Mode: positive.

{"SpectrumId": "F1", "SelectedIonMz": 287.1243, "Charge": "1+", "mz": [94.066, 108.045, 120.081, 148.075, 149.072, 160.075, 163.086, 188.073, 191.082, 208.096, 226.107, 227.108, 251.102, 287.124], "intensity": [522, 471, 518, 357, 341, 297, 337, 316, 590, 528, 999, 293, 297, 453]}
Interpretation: Ion C12H19N2O6+, likely [M+H]+ of C12H18N2O6; structure open. (p = 0.91). Elutes at 1.4 min.

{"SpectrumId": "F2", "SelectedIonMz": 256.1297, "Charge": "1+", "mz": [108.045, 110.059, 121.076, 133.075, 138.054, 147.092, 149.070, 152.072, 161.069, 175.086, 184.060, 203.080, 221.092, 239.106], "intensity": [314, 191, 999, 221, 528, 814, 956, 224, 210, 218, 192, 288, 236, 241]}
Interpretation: Ion formula C11H18N3O4+; adduct and structure open. (p = 1.00). Elutes at 1.5 min.

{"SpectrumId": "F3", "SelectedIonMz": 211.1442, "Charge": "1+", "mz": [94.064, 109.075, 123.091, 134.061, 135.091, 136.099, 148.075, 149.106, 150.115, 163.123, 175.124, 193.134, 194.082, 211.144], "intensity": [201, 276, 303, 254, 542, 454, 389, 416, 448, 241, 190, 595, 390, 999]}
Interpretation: Ion formula C11H19N2O2+; adduct and structure open. (p = 1.00). Elutes at 1.5 min.

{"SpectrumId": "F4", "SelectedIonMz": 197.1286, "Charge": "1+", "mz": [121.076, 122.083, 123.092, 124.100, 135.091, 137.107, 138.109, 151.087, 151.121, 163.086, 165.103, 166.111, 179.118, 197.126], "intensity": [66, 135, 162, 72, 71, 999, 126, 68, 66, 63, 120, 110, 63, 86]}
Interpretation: Ion formula C10H17N2O2+; adduct and structure open. (p = 1.00). Elutes at 1.6 min.

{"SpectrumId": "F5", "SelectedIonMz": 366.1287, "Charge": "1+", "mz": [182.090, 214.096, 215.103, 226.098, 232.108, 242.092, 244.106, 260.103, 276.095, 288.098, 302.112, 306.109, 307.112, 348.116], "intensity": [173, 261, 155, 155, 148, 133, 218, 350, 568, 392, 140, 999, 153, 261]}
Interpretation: Ion C16H20N3O7+, likely [M+H]+ of C16H19N3O7; structure open. (p = 0.85). Elutes at 1.6 min.

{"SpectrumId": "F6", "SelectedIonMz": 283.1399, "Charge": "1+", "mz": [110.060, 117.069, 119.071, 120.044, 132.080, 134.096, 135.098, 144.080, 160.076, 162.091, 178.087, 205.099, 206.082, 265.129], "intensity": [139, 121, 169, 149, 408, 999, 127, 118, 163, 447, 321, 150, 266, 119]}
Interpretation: Fragment formulas: 206.082 C11H12NO3+, 178.087 C10H12NO2+, 162.091 C10H12NO+, 134.096 C9H12N+, 132.080 C9H10N+, 119.071 C5H11O3+. Ion C12H19N4O4+, likely [M+H]+ of C12H18N4O4; structure open. Likely class: Carboxylic acids and derivatives. (p = 0.92). Elutes at 1.6 min.

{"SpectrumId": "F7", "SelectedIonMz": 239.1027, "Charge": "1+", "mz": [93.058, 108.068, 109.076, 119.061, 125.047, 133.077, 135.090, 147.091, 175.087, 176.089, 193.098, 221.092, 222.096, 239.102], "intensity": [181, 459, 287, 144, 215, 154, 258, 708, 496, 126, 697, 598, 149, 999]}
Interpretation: Fragment formulas: 221.092 C11H13N2O3+, 193.098 C10H13N2O2+, 175.087 C10H11N2O+, 109.076 C6H9N2+. Ion formula C11H15N2O4+; adduct and structure open. (p = 1.00). Elutes at 1.8 min.

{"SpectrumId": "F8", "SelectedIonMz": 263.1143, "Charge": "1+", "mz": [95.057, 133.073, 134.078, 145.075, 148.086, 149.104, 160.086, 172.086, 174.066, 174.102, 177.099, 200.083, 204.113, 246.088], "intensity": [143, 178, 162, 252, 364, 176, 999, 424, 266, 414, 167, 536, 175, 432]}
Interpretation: Peaks explained: 246.088 C12H12N3O3+, 200.083 C11H10N3O+, 174.102 C10H12N3+, 172.086 C10H10N3+, 160.086 C9H10N3+, 148.086 C8H10N3+. Ion formula probably C12H15N4O3+. (p = 0.52). Elutes at 1.8 min.

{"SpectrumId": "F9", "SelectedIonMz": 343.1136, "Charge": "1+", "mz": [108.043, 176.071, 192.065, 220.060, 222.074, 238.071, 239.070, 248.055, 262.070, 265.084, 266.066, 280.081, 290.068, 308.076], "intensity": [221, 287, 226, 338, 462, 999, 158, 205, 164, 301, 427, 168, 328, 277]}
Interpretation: Ion formula C14H19N2O8+; adduct and structure open. (p = 0.97). Elutes at 2.1 min.

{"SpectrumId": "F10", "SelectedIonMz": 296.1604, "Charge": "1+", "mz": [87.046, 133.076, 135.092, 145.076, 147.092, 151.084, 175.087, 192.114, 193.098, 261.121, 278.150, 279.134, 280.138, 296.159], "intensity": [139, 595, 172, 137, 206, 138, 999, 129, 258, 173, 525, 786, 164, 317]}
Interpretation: Ion C14H22N3O4+, likely [M+H]+ of C14H21N3O4; structure open. (p = 0.83). Elutes at 2.2 min.

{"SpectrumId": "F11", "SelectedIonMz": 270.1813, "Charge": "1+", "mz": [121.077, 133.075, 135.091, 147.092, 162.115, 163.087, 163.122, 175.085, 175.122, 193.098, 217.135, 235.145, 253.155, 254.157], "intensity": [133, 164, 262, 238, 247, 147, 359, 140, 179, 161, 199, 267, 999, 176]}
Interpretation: Ion formula probably C13H24N3O3+. (p = 0.51). Elutes at 2.2 min.

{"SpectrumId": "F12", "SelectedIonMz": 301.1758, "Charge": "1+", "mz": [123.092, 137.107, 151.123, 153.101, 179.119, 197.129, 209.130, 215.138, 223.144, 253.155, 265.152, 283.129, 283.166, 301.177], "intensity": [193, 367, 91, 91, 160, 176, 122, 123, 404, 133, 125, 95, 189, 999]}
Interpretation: C14H25N2O5+ fits the precursor and fragments; [M+H]+ of C14H24N2O5. Structure not assigned. Elutes at 2.2 min.

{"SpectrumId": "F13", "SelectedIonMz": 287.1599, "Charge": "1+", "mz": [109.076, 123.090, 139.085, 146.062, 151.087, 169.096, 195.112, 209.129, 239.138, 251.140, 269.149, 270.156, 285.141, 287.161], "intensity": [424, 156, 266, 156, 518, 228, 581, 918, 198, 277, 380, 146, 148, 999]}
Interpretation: Best formula C13H22N2O5 as [M+H]+; not identified further. Elutes at 2.2 min.

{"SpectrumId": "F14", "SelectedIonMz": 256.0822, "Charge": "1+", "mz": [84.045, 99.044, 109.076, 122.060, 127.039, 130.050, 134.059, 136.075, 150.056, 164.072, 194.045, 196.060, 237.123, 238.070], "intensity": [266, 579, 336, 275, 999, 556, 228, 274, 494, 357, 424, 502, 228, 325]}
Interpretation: Fragments: 130.050 C5H8NO3+, 127.039 C6H7O3+, 99.044 C5H7O2+. Ion formula C11H14NO6+; adduct and structure open. (p = 0.92). Elutes at 2.3 min.

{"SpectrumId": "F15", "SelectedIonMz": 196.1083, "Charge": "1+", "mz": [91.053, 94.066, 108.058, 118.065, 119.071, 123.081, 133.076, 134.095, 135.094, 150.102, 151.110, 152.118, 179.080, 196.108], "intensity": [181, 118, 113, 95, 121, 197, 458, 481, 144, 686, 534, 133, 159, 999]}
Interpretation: Fragments: 179.080 C9H11N2O2+, 152.118 C8H14N3+, 150.102 C8H12N3+, 133.076 C8H9N2+, 123.081 C8H11O+, 91.053 C7H7+. Ion formula C9H14N3O2+; adduct and structure open. (p = 0.99). Elutes at 2.4 min.

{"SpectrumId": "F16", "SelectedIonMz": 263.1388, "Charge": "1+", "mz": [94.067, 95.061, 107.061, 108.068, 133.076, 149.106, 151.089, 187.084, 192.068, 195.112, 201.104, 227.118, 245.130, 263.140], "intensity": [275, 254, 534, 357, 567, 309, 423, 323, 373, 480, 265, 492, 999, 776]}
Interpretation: Fragment formulas: 245.130 C14H17N2O2+, 133.076 C8H9N2+, 107.061 C6H7N2+. Ion formula probably C14H19N2O3+. (p = 0.64). Elutes at 2.4 min.

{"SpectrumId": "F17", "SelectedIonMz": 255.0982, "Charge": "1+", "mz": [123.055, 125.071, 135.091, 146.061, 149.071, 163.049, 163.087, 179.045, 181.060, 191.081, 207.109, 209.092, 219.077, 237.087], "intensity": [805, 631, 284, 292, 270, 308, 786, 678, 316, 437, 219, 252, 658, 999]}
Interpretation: Peaks explained: 237.087 C11H13N2O4+, 219.077 C11H11N2O3+, 179.045 C8H7N2O3+, 163.087 C9H11N2O+, 125.071 C6H9N2O+, 123.055 C6H7N2O+. Ion formula probably C11H15N2O5+. (p = 0.88). Elutes at 2.5 min.

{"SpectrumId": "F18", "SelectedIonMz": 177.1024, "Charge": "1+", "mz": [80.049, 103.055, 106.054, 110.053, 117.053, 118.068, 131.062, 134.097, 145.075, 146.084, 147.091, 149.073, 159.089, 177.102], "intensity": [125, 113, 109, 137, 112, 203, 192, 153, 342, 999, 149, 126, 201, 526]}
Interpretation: Ion C10H13N2O+, likely [M+H]+ of C10H12N2O; structure open. (p = 0.97). Elutes at 2.5 min.

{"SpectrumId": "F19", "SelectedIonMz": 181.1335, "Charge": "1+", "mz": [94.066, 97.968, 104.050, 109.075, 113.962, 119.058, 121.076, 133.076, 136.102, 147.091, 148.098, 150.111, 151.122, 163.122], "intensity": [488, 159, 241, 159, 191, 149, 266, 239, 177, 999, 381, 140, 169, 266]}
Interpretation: Ion C10H17N2O+, likely [M+H]+ of C10H16N2O; structure open. (p = 0.94). Elutes at 2.7 min.

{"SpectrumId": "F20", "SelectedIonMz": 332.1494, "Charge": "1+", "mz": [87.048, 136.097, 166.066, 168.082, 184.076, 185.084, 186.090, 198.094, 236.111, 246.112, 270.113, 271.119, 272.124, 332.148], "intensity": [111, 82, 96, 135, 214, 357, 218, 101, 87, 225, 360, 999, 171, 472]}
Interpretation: Ion formula C18H22NO5+; adduct and structure open. (p = 0.91). Elutes at 2.7 min.

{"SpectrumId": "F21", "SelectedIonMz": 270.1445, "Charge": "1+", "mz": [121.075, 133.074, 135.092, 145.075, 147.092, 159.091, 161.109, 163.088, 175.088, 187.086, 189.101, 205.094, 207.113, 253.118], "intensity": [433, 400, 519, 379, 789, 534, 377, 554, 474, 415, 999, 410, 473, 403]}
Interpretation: Ion formula C12H20N3O4+; adduct and structure open. (p = 0.91). Elutes at 2.8 min.

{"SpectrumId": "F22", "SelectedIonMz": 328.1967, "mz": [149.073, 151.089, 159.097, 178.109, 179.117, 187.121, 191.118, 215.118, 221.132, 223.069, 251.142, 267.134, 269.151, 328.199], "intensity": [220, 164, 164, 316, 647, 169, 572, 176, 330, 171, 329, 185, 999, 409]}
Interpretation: Unassigned. Elutes at 3.0 min.

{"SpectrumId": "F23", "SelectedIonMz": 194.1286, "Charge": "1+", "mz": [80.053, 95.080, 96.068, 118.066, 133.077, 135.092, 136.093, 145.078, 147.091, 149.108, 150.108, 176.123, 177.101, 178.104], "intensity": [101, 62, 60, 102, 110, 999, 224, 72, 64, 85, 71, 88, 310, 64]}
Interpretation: Ion C10H16N3O+, likely [M+H]+ of C10H15N3O; structure open. (p = 0.94). Elutes at 3.0 min.
Candidates for C10H15N3O [M+H]+, with the chance of each: Sabcomeline, CON=C(C#N)C1CN2CCC1CC2, p=0.23 | 6-(3-aminopropyl)-4-cyclopropyl-1H-pyrimidin-2-one, NCCCc1cc(C2CC2)nc(=O)[nH]1, p=0.06 | none of these, p=0.71

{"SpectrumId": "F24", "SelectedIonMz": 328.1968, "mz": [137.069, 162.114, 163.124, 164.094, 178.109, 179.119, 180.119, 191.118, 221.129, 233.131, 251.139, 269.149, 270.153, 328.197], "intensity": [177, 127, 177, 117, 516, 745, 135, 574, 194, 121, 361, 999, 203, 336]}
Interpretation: Not annotated. Elutes at 3.0 min.

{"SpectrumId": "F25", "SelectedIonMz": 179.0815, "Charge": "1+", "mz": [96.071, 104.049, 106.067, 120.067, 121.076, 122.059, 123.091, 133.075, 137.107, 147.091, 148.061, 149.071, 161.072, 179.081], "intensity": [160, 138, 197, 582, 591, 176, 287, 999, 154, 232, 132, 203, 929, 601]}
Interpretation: Ion formula C9H11N2O2+; adduct and structure open. (p = 0.99). Elutes at 3.0 min.

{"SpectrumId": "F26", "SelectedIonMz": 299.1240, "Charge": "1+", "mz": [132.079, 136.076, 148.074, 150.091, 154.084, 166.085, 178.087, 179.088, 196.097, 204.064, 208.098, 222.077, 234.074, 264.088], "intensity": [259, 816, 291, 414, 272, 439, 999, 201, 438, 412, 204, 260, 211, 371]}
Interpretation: Fragment formulas: 196.097 C10H14NO3+, 178.087 C10H12NO2+, 136.076 C8H10NO+. Ion formula C13H19N2O6+; adduct and structure open. (p = 0.93). Elutes at 3.0 min.

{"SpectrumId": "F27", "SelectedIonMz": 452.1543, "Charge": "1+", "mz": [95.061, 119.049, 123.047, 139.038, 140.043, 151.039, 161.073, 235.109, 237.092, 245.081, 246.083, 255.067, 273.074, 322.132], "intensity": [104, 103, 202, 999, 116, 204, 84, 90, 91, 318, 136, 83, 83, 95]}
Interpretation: Fragments: 255.067 C15H11O4+, 245.081 C14H13O4+, 237.092 C16H13O2+, 151.039 C8H7O3+, 139.038 C7H7O3+, 119.049 C8H7O+. Ion formula C21H26NO10+; adduct and structure open. (p = 0.92). Elutes at 3.1 min.

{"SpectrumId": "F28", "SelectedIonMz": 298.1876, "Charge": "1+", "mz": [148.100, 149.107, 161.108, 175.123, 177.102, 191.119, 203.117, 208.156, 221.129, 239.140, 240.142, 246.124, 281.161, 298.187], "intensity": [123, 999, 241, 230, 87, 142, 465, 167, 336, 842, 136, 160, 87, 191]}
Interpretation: Ion formula probably C13H24N5O3+. (p = 0.51). Elutes at 3.2 min.

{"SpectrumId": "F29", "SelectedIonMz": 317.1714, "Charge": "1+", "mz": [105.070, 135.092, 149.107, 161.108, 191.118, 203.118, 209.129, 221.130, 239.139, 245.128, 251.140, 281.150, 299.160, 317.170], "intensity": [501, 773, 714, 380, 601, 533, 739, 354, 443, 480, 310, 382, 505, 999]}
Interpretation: Ion C14H25N2O6+, likely [M+H]+ of C14H24N2O6; structure open. Likely class: Diazines. (p = 0.96). Elutes at 3.4 min.

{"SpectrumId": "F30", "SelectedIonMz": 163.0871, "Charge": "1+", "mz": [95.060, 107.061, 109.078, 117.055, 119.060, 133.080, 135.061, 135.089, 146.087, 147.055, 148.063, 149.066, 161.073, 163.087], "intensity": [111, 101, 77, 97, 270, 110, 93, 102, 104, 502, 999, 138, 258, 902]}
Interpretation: Ion C9H11N2O+, likely [M+H]+ of C9H10N2O; structure open. (p = 0.90). Elutes at 3.4 min.

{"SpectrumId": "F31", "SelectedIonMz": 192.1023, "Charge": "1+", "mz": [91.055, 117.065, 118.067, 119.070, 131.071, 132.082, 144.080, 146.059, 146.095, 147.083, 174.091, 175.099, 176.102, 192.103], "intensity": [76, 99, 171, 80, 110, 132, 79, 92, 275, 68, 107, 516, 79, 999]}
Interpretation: Ion formula C11H14NO2+; adduct and structure open. (p = 0.98). Elutes at 3.5 min.

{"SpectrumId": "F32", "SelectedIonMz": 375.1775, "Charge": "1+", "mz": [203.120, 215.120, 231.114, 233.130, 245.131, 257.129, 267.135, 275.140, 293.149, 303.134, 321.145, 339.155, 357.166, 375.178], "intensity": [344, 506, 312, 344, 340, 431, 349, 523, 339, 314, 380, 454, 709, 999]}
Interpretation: Main product ions: 357.166 C16H25N2O7+, 275.140 C15H19N2O3+. Ion C16H27N2O8+, likely [M+H]+ of C16H26N2O8; structure open. (p = 0.98). Elutes at 3.5 min.

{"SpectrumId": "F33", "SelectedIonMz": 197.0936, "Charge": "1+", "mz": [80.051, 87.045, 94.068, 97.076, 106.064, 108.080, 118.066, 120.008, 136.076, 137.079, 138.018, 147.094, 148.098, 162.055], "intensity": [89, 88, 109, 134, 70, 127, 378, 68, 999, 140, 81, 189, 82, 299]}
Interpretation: Ion formula C9H13N2O3+; adduct and structure open. (p = 0.99). Elutes at 3.7 min.

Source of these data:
Organism or sample type: Solanum tuberosum
Mass spectrometer: maXis Impact
Study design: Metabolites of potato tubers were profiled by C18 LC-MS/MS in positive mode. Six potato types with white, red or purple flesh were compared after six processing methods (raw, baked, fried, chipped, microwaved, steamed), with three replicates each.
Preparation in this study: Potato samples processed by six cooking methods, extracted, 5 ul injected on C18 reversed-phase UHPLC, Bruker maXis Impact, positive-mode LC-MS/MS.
Strain: Mountain Rose
Material: potato tuber
Method: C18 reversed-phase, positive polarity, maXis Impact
Flesh color: Red
Treatment: Chips
Title: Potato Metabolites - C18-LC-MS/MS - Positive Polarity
